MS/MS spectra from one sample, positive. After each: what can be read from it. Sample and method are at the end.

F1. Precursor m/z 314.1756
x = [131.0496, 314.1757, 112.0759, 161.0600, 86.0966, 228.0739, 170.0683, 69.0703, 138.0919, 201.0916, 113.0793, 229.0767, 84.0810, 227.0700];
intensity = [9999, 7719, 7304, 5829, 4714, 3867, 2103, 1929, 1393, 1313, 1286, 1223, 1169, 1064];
ion = ["C9H7O+", "C19H24NO3+ (precursor)", "C6H10NO+", "C10H9O2+", "C5H12N+", "", "", "C5H9+", "C8H12NO+", "C13H13O2+", "", "", "C5H10N+", "C14H11O3+ loss of C5H13N"]
Annotation: Ion formula C19H24NO3+; adduct and structure open. Retention 5.0 min.

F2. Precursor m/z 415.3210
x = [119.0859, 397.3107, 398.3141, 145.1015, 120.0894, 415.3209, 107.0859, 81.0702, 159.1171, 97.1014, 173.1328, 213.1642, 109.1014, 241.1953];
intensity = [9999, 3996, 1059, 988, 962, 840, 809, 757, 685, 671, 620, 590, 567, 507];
ion = ["C9H11+", "C27H41O2+ loss of H2O", "", "C11H13+", "", "C27H43O3+ (precursor)", "C8H11+", "C6H9+", "C12H15+", "C7H13+", "C13H17+", "C16H21+", "C8H13+", "C18H25+"]
Annotation: Ion formula C27H43O3+; adduct and structure open. Retention 5.0 min.

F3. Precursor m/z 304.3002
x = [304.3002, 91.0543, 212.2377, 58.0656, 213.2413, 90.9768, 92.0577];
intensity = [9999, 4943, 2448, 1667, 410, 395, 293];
ion = ["C21H38N+ (precursor)", "C7H7+", "C14H30N+ loss of C7H8", "C3H8N+", "", "", ""]
Annotation: [M]+ of C21H38N: Benzododecinium, CCCCCCCCCCCC[N+](C)(C)Cc1ccccc1, or an isomer much like it. Retention 5.0 min.
Possible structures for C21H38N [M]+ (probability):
0.96 Benzododecinium, CCCCCCCCCCCC[N+](C)(C)Cc1ccccc1
0.04 something else

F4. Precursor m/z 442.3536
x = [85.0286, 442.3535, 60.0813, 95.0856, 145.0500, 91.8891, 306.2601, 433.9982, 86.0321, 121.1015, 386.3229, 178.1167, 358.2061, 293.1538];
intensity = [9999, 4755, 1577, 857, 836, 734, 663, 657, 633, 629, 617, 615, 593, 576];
ion = ["C4H5O2+", "C25H48NO5+ (precursor)", "C3H10N+", "C7H11+", "C6H9O4+", "", "", "", "", "C9H13+", "", "", "", ""]
Annotation: CAR 18:1;O, C25H47NO5, [M+H]+; acylcarnitine by its class-specific fragments. Retention 5.0 min.

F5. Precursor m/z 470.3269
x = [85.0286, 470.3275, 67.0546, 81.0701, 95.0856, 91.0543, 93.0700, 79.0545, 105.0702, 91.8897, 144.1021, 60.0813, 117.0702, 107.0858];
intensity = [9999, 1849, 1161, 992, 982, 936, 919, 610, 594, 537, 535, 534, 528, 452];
ion = ["C4H5O2+", "C29H44NO4+ (precursor)", "C5H7+", "C6H9+", "C7H11+", "C7H7+", "C7H9+", "C6H7+", "C8H9+", "", "C7H14NO2+", "C3H10N+", "C9H9+", "C8H11+"]
Annotation: Ion formula C29H44NO4+; adduct and structure open. Class: Fatty Acyls. Retention 5.1 min.

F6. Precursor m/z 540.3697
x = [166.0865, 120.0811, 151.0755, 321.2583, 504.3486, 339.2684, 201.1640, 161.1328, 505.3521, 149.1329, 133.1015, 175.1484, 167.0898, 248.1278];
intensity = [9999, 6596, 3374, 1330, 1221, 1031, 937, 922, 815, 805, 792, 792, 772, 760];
ion = ["C9H12NO2+", "C8H10N+", "", "C24H33+", "C33H46NO3+ loss of 2 H2O", "C24H35O+", "C15H21+", "C12H17+", "", "C11H17+", "C10H13+", "C13H19+", "", "C14H18NO3+"]
Annotation: Level 3: C33H49NO5 | [M+H]+ | Phenylalanine conjugated chenodeoxycholic acid or isomer | CC(CCC(=O)NC(Cc1ccccc1)C(=O)O)C1CCC2C3C(O)CC4CC(O)CCC4(C)C3CCC12C Alternative with the same formula: Phe-HDCA (CC(CCC(=O)NC(Cc1ccccc1)C(=O)O)C1CCC2C3CC(O)C4CC(O)CCC4(C)C3CCC12C). Retention 5.0 min.

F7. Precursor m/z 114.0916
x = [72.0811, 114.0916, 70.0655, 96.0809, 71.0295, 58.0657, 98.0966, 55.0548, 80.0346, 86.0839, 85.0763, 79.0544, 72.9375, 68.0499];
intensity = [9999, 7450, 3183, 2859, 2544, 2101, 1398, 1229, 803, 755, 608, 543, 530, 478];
ion = ["C4H10N+ loss of C2H2O", "C6H12NO+ (precursor)", "C4H8N+ loss of C2H4O", "C6H10N+ loss of H2O", "", "C3H8N+ loss of C3H4O", "", "C4H7+ loss of C2H5NO", "", "", "", "C6H7+ loss of H2O + NH3", "", "C4H6N+ loss of C2H6O"]
Annotation: Ion formula C6H12NO+; adduct and structure open. Retention 5.0 min.

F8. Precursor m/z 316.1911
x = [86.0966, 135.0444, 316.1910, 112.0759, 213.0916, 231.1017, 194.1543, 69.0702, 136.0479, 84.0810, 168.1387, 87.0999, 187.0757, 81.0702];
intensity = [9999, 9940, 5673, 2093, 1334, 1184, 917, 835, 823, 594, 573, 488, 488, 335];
ion = ["C5H12N+", "C8H7O2+", "C19H26NO3+ (precursor)", "C6H10NO+", "C14H13O2+", "C14H15O3+ loss of C5H11N", "C12H20NO+", "", "", "C5H10N+", "", "", "C12H11O2+", "C6H9+"]
Annotation: C19H25NO3, [M+H]+: piperettine or an isomer (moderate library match). C1CCCN(C(=O)CCCCC=Cc2ccc3c(c2)OCO3)C1. Retention 5.1 min.

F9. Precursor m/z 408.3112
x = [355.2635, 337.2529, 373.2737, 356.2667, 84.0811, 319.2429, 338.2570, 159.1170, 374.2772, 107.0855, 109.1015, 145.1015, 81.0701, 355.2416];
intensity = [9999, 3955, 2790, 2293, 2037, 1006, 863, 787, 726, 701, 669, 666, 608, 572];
ion = ["C24H35O2+ loss of 2 H2O + NH3", "C24H33O+ loss of H9NO3", "C24H37O3+ loss of H2O + NH3", "", "", "C24H31+ loss of H11NO4", "", "C12H15+", "", "C8H11+", "C8H13+", "C11H13+", "C6H9+", ""]
Annotation: Ion formula C24H42NO4+; adduct and structure open. Class: Steroids and steroid derivatives. Retention 5.0 min.

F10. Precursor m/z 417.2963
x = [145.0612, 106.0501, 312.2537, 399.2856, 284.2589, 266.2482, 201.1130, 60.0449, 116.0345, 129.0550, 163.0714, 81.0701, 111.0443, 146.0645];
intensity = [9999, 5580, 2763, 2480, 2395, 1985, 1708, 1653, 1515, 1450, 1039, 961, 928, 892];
ion = ["C5H9N2O3+", "C3H8NO3+", "C18H34NO3+", "C21H39N2O5+ loss of H2O", "C17H34NO2+", "C17H32NO+", "C10H17O4+", "C2H6NO+", "C4H6NO3+", "C6H9O3+", "C5H11N2O4+", "C6H9+", "C6H7O2+", ""]
Annotation: C21H41N2O6+; most likely C21H40N2O6 as [M+H]+. No structure assigned. Retention 5.1 min.
Possible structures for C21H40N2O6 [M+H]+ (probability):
0.15 CCCCCCCCCCCCCC(O)CC(=O)NCC(=O)NC(CO)C(=O)O (in silico)
0.06 CC(C)CCCCCCCCCCC(O)CC(=O)NCC(=O)NC(CO)C(=O)O (in silico)
0.79 something else

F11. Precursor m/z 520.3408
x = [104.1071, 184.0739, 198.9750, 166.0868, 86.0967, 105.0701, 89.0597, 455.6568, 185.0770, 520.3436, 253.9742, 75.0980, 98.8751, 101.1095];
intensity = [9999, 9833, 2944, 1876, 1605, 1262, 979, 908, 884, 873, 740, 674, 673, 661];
ion = ["C5H14NO+", "C5H15NO4P+", "", "C9H12NO2+", "C5H12N+", "C8H9+", "", "", "", "C26H51NO7P+ (precursor)", "", "", "", ""]
Annotation: Level 3: LPC 18:2 | C26H50NO7P | [M+H]+. Double-bond position and branching are not determined. Retention 5.1 min.

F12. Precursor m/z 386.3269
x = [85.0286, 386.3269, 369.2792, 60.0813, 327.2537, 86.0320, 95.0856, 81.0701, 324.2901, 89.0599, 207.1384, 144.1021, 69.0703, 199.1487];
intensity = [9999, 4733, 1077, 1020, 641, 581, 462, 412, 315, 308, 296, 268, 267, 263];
ion = ["C4H5O2+", "C22H44NO4+ (precursor)", "", "C3H10N+", "C19H35O4+ loss of C3H9N", "", "C7H11+", "C6H9+", "", "", "", "", "", ""]
Annotation: [M+H]+ of CAR 15:0, C22H43NO4 (rule-based lipid annotation). Retention 4.9 min.

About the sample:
Species: Homo sapiens
MS platform: Q Exactive
Study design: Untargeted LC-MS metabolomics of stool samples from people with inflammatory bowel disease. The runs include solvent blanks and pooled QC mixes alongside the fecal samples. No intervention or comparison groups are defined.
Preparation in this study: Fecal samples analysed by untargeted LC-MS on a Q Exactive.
Clinical group: inflammatory bowel disease
Material: feces
Title: IBD Stool Samples Metabolomics
Accession: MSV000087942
